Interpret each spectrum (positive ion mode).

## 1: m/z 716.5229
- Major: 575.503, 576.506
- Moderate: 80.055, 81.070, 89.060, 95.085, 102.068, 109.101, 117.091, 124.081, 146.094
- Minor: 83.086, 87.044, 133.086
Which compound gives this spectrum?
Composition C39H75NO8P+; not identified further. Likely class: Glycerophospholipids. It comes off at 5.3 min.
Peak formulas, by exact mass: 81.070: C6H9+ | 83.086: C6H11+ | 87.044: C4H7O2+ | 95.085: C7H11+ | 109.101: C8H13+ | 117.091: C6H13O2+ | 575.503: C37H67O4+

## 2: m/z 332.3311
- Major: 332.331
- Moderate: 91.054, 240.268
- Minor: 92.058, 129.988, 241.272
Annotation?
Benzyl-dimethyl-tetradecylammonium, CCCCCCCCCCCCCC[N+](C)(C)Cc1ccccc1 or a close isomer (C23H42N, [M]+). Likely class: Benzene and substituted derivatives. It comes off at 5.4 min.
Structure candidates for C23H42N [M]+, most likely first: 94% Benzyl-dimethyl-tetradecylammonium, CCCCCCCCCCCCCC[N+](C)(C)Cc1ccccc1 | 6% something else
Peak formulas, by exact mass: 91.054: C7H7+ | 240.268: C16H34N+ (loss of C7H8) | 332.331: precursor

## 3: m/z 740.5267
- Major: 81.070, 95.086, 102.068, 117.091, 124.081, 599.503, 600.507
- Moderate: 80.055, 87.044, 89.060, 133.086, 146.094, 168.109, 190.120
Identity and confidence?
Lipid: PE 36:4 (C41H74NO8P, [M+H]+). It comes off at 5.4 min.
Peak formulas, by exact mass: 81.070: C6H9+ | 87.044: C4H7O2+ | 95.086: C7H11+ | 117.091: C6H13O2+ | 599.503: C39H67O4+

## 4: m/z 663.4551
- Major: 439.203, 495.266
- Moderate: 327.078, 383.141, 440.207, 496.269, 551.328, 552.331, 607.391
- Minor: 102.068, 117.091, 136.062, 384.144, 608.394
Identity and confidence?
Formula C42H63O4P, ion [M+H]+. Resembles Tris(2,4-di-tert-butylphenyl)phosphate (CC(C)(C)c1ccc(OP(=O)(Oc2ccc(C(C)(C)C)cc2C(C)(C)C)Oc2ccc(C(C)(C)C)cc2C(C)(C)C)c(C(C)(C)C)c1) but not peak for peak; possibly an isomer. It comes off at 5.8 min.
Peak formulas, by exact mass: 327.078: C18H16O4P+ | 383.141: C22H24O4P+ | 439.203: C26H32O4P+ | 495.266: C30H40O4P+ | 551.328: C34H48O4P+ | 607.391: C38H56O4P+ (loss of C4H8)

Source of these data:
Source: Zea mays with Bacillus subtilis
Mass spectrometer: Q-Exactive
Preparation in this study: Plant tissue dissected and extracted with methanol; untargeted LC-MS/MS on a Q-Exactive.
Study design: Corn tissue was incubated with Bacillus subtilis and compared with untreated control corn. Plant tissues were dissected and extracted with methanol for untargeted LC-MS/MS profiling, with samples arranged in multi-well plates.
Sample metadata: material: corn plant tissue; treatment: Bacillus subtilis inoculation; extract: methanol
Title: Corn-Bacillus Interaction V
Keywords: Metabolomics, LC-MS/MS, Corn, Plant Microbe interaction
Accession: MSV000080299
